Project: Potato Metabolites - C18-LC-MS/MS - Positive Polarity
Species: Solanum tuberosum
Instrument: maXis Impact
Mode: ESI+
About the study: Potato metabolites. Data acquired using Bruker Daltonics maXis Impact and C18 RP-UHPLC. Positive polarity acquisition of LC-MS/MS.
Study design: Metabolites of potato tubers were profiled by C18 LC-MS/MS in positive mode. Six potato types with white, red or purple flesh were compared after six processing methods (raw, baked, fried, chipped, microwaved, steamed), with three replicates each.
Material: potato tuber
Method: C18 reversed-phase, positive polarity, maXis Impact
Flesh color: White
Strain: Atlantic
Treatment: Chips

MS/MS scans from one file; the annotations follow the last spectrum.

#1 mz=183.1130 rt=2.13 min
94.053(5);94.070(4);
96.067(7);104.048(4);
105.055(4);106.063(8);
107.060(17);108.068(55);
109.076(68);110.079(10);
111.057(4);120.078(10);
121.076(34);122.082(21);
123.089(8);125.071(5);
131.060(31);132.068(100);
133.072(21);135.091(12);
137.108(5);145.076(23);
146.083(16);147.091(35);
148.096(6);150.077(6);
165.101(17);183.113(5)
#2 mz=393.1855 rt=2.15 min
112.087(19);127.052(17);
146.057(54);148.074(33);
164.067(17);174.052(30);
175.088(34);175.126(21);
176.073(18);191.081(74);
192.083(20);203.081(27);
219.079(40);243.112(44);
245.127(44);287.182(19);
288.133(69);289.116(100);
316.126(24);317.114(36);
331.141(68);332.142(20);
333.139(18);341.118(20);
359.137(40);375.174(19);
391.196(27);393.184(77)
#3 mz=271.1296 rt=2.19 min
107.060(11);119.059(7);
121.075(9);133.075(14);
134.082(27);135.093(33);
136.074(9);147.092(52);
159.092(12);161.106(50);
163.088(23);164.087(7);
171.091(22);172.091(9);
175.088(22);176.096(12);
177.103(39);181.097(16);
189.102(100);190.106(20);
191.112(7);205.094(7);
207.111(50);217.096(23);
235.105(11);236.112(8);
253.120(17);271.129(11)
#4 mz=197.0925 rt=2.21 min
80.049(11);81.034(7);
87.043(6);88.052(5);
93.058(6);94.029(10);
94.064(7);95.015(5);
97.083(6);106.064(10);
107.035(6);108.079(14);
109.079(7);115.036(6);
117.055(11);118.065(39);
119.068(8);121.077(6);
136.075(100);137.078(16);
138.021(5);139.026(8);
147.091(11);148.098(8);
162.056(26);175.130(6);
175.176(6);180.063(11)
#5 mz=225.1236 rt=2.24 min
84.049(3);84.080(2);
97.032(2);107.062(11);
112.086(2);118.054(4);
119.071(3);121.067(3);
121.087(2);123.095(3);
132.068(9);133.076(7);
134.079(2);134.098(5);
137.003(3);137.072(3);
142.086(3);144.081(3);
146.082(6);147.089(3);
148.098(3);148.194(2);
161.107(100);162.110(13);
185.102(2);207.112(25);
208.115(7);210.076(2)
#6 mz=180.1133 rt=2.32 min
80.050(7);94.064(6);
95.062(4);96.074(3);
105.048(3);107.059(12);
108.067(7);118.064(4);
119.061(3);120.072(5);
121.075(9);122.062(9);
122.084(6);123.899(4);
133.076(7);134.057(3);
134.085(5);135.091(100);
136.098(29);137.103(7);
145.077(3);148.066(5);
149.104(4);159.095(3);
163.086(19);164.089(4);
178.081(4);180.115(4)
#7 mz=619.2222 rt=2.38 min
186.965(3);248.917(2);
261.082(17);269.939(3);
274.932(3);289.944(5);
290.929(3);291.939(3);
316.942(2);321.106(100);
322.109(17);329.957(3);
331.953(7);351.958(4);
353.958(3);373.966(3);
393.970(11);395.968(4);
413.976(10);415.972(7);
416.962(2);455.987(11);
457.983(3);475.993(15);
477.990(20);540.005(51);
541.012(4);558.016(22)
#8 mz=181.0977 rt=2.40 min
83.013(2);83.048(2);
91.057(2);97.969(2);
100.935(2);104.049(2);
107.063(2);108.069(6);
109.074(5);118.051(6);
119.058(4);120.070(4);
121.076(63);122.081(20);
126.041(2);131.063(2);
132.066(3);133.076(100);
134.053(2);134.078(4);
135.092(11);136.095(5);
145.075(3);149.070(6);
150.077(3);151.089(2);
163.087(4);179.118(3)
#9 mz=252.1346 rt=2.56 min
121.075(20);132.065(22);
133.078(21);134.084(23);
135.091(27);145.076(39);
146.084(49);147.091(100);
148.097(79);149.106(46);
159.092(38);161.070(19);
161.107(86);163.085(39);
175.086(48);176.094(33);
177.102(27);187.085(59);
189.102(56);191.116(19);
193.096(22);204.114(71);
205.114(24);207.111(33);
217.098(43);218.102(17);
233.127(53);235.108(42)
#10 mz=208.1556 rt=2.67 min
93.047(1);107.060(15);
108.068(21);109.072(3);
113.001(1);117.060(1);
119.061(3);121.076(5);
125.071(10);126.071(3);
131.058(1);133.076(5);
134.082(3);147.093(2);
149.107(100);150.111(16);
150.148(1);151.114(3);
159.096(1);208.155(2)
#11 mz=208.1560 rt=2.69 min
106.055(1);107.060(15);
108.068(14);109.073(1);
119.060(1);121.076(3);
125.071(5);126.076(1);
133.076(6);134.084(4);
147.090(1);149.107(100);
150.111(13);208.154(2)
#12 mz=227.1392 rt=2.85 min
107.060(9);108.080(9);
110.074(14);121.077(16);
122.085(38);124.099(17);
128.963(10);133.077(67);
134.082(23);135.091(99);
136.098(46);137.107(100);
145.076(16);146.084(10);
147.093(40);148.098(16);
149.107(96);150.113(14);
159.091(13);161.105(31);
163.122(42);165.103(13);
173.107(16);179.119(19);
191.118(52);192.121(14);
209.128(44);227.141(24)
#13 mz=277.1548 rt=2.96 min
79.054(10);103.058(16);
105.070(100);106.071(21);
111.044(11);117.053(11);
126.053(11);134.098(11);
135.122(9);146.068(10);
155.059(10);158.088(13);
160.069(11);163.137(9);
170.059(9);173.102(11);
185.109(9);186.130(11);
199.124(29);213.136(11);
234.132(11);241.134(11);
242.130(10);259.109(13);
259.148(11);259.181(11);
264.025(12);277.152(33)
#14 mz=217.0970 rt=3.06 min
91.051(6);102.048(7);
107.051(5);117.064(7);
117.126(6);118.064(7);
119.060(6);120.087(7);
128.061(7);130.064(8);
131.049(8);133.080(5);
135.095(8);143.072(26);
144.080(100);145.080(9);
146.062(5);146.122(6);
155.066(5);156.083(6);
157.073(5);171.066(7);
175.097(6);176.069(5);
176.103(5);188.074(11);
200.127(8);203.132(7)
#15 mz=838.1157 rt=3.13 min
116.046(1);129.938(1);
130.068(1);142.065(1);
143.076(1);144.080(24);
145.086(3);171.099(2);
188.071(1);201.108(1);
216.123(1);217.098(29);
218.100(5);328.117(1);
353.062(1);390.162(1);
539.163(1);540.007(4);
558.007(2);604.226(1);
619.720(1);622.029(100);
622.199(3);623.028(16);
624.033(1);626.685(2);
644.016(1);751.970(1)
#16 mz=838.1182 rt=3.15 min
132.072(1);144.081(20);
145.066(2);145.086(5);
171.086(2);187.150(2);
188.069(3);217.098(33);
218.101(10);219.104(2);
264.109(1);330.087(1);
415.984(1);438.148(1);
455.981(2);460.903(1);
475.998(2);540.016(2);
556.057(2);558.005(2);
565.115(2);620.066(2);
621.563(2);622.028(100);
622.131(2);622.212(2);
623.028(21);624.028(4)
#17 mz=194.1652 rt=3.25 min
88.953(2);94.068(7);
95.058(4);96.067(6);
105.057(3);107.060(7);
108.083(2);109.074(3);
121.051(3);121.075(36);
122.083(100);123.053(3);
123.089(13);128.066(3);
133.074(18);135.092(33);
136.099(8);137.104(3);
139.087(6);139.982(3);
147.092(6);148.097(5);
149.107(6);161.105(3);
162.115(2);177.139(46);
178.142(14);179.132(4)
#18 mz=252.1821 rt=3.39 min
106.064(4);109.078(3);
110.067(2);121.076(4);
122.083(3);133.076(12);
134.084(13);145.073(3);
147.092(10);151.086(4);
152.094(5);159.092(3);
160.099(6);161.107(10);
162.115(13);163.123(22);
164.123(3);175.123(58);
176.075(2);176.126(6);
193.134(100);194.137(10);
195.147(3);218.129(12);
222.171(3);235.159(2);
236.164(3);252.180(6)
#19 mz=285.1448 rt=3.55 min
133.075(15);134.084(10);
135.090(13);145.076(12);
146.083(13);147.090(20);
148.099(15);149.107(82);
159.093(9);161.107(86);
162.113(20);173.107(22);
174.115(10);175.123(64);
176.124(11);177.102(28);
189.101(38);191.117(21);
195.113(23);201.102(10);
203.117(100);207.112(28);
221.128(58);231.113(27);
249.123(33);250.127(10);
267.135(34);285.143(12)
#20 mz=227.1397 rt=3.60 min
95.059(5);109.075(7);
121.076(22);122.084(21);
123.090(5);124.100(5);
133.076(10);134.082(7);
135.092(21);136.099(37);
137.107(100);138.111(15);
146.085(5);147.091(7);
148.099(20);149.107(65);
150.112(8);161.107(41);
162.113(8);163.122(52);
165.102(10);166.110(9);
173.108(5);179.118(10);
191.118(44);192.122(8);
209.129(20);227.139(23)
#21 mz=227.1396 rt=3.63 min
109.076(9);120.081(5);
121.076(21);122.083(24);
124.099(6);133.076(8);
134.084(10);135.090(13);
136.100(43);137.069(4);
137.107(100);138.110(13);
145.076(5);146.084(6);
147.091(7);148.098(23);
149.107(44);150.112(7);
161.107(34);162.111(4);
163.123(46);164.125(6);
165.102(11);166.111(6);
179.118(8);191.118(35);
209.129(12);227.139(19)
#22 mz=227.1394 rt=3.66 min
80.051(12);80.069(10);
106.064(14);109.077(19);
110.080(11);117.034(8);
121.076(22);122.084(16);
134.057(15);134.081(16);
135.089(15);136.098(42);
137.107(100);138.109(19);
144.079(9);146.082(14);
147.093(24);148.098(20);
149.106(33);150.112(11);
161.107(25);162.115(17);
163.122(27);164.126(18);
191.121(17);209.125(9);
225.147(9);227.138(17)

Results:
1 (183.1130): C9H15N2O2+; most likely C9H14N2O2 as [M+H]+. No structure assigned. Likely class: Diazines.
Fragment ions: 183.113 = C9H15N2O2+ (precursor); 165.101 = C9H13N2O+ (H2O lost); 146.083 = C9H10N2+•; 137.108 = C8H13N2+ (CH2O2 lost); 135.091 = C8H11N2+ (CH4O2 lost); 132.068 = C8H8N2+•; 131.060 = C8H7N2+ (CH8O2 lost); 125.071 = C6H9N2O+ (C3H6O lost); 121.076 = C7H9N2+ (C2H6O2 lost); 109.076 = C6H9N2+ (C3H6O2 lost); 108.068 = C6H8N2+•; 107.060 = C6H7N2+ (C3H8O2 lost)
2 (393.1855): No annotation.
3 (271.1296): C12H19N2O5+; most likely C12H18N2O5 as [M+H]+. No structure assigned.
Fragment ions: 271.129 = C12H19N2O5+ (precursor); 253.120 = C12H17N2O4+ (H2O lost); 217.096 = C12H13N2O2+ (3 H2O lost); 207.111 = C11H15N2O2+ (CH2O2 + H2O lost); 189.102 = C11H13N2O+ (CH6O4 lost); 181.097 = C9H13N2O2+ (C3H6O3 lost); 177.103 = C10H13N2O+ (C2H6O4 lost); 176.096 = C10H12N2O+•; 171.091 = C11H11N2+; 159.092 = C10H11N2+; 135.093 = C8H11N2+; 134.082 = C5H12NO3+; 133.075 = C8H9N2+; 121.075 = C7H9N2+; 119.059 = C7H7N2+; 107.060 = C6H7N2+
4 (197.0925): Composition C9H13N2O3+; not identified further.
Fragment ions: 162.056 = C9H8NO2+ (H2O + NH3 lost); 136.075 = C8H10NO+ (CH3NO2 lost); 121.077 = C7H9N2+ (C2H4O3 lost); 118.065 = C8H8N+ (CH5NO3 lost); 117.055 = C5H9O3+ (C4H4N2 lost); 106.064 = C7H8N+ (C2H5NO3 lost); 94.064 = C6H8N+; 94.029 = C5H4NO+; 87.043 = C4H7O2+; 81.034 = C5H5O+; 80.049 = C5H6N+
5 (225.1236): C11H17N2O3+; most likely C11H16N2O3 as [M+H]+. No structure assigned.
Fragment ions: 207.112 = C11H15N2O2+ (H2O lost); 161.107 = C10H13N2+ (CH2O2 + H2O lost); 146.082 = C6H12NO3+ (C5H5N lost); 133.076 = C8H9N2+ (C3H8O3 lost)
6 (180.1133): C9H14N3O+; most likely C9H13N3O as [M+H]+. No structure assigned. Likely class: Diazines.
Fragment ions: 180.115 = C9H14N3O+ (precursor); 163.086 = C9H11N2O+ (NH3 lost); 136.098 = C8H12N2+•; 135.091 = C8H11N2+ (CH3NO lost); 133.076 = C8H9N2+ (CH5NO lost); 121.075 = C7H9N2+ (C2H5NO lost); 95.062 = C5H7N2+ (C4H7NO lost); 80.050 = C5H6N+
7 (619.2222): No annotation.
8 (181.0977): Composition C9H13N2O2+; not identified further.
Fragment ions: 163.087 = C9H11N2O+ (H2O lost); 149.070 = C8H9N2O+ (CH4O lost); 135.092 = C8H11N2+ (CH2O2 lost); 133.076 = C8H9N2+ (CH4O2 lost); 121.076 = C7H9N2+ (C2H4O2 lost)
9 (252.1346): Ion formula probably C12H18N3O3+.
Fragment ions: 235.108 = C12H15N2O3+ (NH3 lost); 217.098 = C12H13N2O2+ (H2O + NH3 lost); 207.111 = C11H15N2O2+ (CH3NO lost); 204.114 = C11H14N3O+ (CH4O2 lost); 193.096 = C10H13N2O2+ (C2H5NO lost); 189.102 = C11H13N2O+ (CH5NO2 lost); 187.085 = C11H11N2O+ (CH7NO2 lost); 177.102 = C10H13N2O+ (C2H5NO2 lost); 176.094 = C10H12N2O+•; 175.086 = C10H11N2O+ (C2H7NO2 lost); 161.107 = C10H13N2+ (C2H5NO3 lost); 161.070 = C9H9N2O+ (C3H9NO2 lost); 159.092 = C10H11N2+ (C2H7NO3 lost); 148.097 = C6H14NO3+; 146.084 = C9H10N2+•; 145.076 = C9H9N2+; 135.091 = C8H11N2+; 134.084 = C8H10N2+•; 132.065 = C5H10NO3+; 121.075 = C7H9N2+
10 (208.1556): C10H18N5+; most likely C10H17N5 as [M+H]+. No structure assigned.
Fragment ions: 208.155 = C10H18N5+ (precursor); 149.107 = C9H13N2+ (CH5N3 lost); 133.076 = C8H9N2+ (C2H9N3 lost); 121.076 = C7H9N2+ (C3H9N3 lost); 108.068 = C6H8N2+•; 107.060 = C6H7N2+
11 (208.1560): C10H18N5+; most likely C10H17N5 as [M+H]+. No structure assigned.
Fragment ions: 208.154 = C10H18N5+ (precursor); 149.107 = C9H13N2+ (CH5N3 lost); 133.076 = C8H9N2+ (C2H9N3 lost); 108.068 = C6H8N2+•; 107.060 = C6H7N2+
12 (227.1392): C11H19N2O3+; most likely C11H18N2O3 as [M+H]+. No structure assigned. Likely class: Diazines.
Fragment ions: 227.141 = C11H19N2O3+ (precursor); 209.128 = C11H17N2O2+ (H2O lost); 191.118 = C11H15N2O+ (2 H2O lost); 179.119 = C10H15N2O+ (CH4O2 lost); 173.107 = C11H13N2+ (3 H2O lost); 165.103 = C9H13N2O+ (C2H6O2 lost); 163.122 = C10H15N2+ (CH2O2 + H2O lost); 159.091 = C10H11N2+ (CH8O3 lost); 150.113 = C6H16NO3+ (C5H3N lost); 149.107 = C9H13N2+ (C2H6O3 lost); 146.084 = C9H10N2+•; 145.076 = C9H9N2+ (C2H10O3 lost); 137.107 = C8H13N2+ (C3H6O3 lost); 136.098 = C8H12N2+•; 135.091 = C8H11N2+ (C3H8O3 lost); 133.077 = C8H9N2+ (C3H10O3 lost); 122.085 = C7H10N2+•; 121.077 = C7H9N2+; 108.080 = C7H10N+; 107.060 = C6H7N2+
13 (277.1548): C15H21N2O3+; most likely C15H20N2O3 as [M+H]+. No structure assigned.
Fragment ions: 277.152 = C15H21N2O3+ (precursor); 241.134 = C15H17N2O+ (2 H2O lost); 199.124 = C13H15N2+ (C2H6O3 lost); 111.044 = C6H7O2+; 105.070 = C8H9+; 79.054 = C6H7+
14 (217.0970): C12H13N2O2+; most likely C12H12N2O2 as [M+H]+. No structure assigned. Likely class: Indoles and derivatives.
Fragment ions: 144.080 = C10H10N+ (C2H3NO2 lost); 143.072 = C10H9N+•; 131.049 = C9H7O+ (C3H6N2O lost); 130.064 = C9H8N+ (C3H5NO2 lost); 119.060 = C7H7N2+ (C5H6O2 lost); 118.064 = C8H8N+ (C4H5NO2 lost); 91.051 = C2H7N2O2+
15 (838.1157): No annotation.
16 (838.1182): Not annotated.
17 (194.1652): C11H20N3+; most likely C11H19N3 as [M+H]+. No structure assigned.
Fragment ions: 177.139 = C11H17N2+ (NH3 lost); 149.107 = C9H13N2+ (C2H7N lost); 135.092 = C8H11N2+ (C3H9N lost); 122.083 = C7H10N2+•; 121.075 = C7H9N2+ (C4H11N lost); 107.060 = C6H7N2+ (C5H13N lost)
18 (252.1821): C12H22N5O+; most likely C12H21N5O as [M+H]+. No structure assigned.
Fragment ions: 252.180 = C12H22N5O+ (precursor); 193.134 = C11H17N2O+ (CH5N3 lost); 175.123 = C11H15N2+ (CH7N3O lost); 163.123 = C10H15N2+ (C2H7N3O lost); 162.115 = C10H14N2+•; 161.107 = C10H13N2+ (C2H9N3O lost); 152.094 = C6H10N5+; 151.086 = C8H11N2O+; 134.084 = C8H10N2+•; 133.076 = C8H9N2+
19 (285.1448): C13H21N2O5+; most likely C13H20N2O5 as [M+H]+. No structure assigned.
Fragment ions: 285.143 = C13H21N2O5+ (precursor); 267.135 = C13H19N2O4+ (H2O lost); 249.123 = C13H17N2O3+ (2 H2O lost); 231.113 = C13H15N2O2+ (3 H2O lost); 221.128 = C12H17N2O2+ (CH2O2 + H2O lost); 207.112 = C11H15N2O2+ (C2H6O3 lost); 203.117 = C12H15N2O+ (CH6O4 lost); 201.102 = C12H13N2O+ (CH8O4 lost); 195.113 = C10H15N2O2+ (C3H6O3 lost); 191.117 = C11H15N2O+ (C2H6O4 lost); 189.101 = C11H13N2O+ (C2H8O4 lost); 177.102 = C10H13N2O+; 175.123 = C11H15N2+; 174.115 = C11H14N2+•; 173.107 = C11H13N2+; 161.107 = C10H13N2+; 159.093 = C10H11N2+; 149.107 = C9H13N2+; 148.099 = C9H12N2+•; 146.083 = C9H10N2+•; 145.076 = C9H9N2+; 134.084 = C8H10N2+•; 133.075 = C8H9N2+
20 (227.1397): C11H19N2O3+; most likely C11H18N2O3 as [M+H]+. No structure assigned. Likely class: Diazines.
Fragment ions: 227.139 = C11H19N2O3+ (precursor); 209.129 = C11H17N2O2+ (H2O lost); 191.118 = C11H15N2O+ (2 H2O lost); 179.118 = C10H15N2O+ (CH4O2 lost); 173.108 = C11H13N2+ (3 H2O lost); 165.102 = C9H13N2O+ (C2H6O2 lost); 163.122 = C10H15N2+ (CH2O2 + H2O lost); 161.107 = C10H13N2+ (CH6O3 lost); 149.107 = C9H13N2+ (C2H6O3 lost); 148.099 = C9H12N2+•; 137.107 = C8H13N2+ (C3H6O3 lost); 136.099 = C8H12N2+•; 135.092 = C8H11N2+ (C3H8O3 lost); 133.076 = C8H9N2+ (C3H10O3 lost); 122.084 = C7H10N2+•; 121.076 = C7H9N2+; 109.075 = C6H9N2+; 95.059 = C5H7N2+
21 (227.1396): C11H19N2O3+; most likely C11H18N2O3 as [M+H]+. No structure assigned. Likely class: Diazines.
Fragment ions: 227.139 = C11H19N2O3+ (precursor); 209.129 = C11H17N2O2+ (H2O lost); 191.118 = C11H15N2O+ (2 H2O lost); 179.118 = C10H15N2O+ (CH4O2 lost); 165.102 = C9H13N2O+ (C2H6O2 lost); 163.123 = C10H15N2+ (CH2O2 + H2O lost); 161.107 = C10H13N2+ (CH6O3 lost); 149.107 = C9H13N2+ (C2H6O3 lost); 148.098 = C9H12N2+•; 145.076 = C9H9N2+ (C2H10O3 lost); 137.107 = C8H13N2+ (C3H6O3 lost); 136.100 = C8H12N2+•; 135.090 = C8H11N2+ (C3H8O3 lost); 133.076 = C8H9N2+ (C3H10O3 lost); 122.083 = C7H10N2+•; 121.076 = C7H9N2+; 120.081 = C8H10N+; 109.076 = C6H9N2+
22 (227.1394): C11H19N2O3+; most likely C11H18N2O3 as [M+H]+. No structure assigned. Likely class: Diazines.
Fragment ions: 227.138 = C11H19N2O3+ (precursor); 163.122 = C10H15N2+ (CH2O2 + H2O lost); 162.115 = C10H14N2+•; 161.107 = C10H13N2+ (CH6O3 lost); 149.106 = C9H13N2+ (C2H6O3 lost); 146.082 = C6H12NO3+ (C5H7N lost); 137.107 = C8H13N2+ (C3H6O3 lost); 134.081 = C5H12NO3+ (C6H7N lost); 122.084 = C7H10N2+•; 121.076 = C7H9N2+; 117.034 = C8H5O+; 109.077 = C6H9N2+; 106.064 = C7H8N+
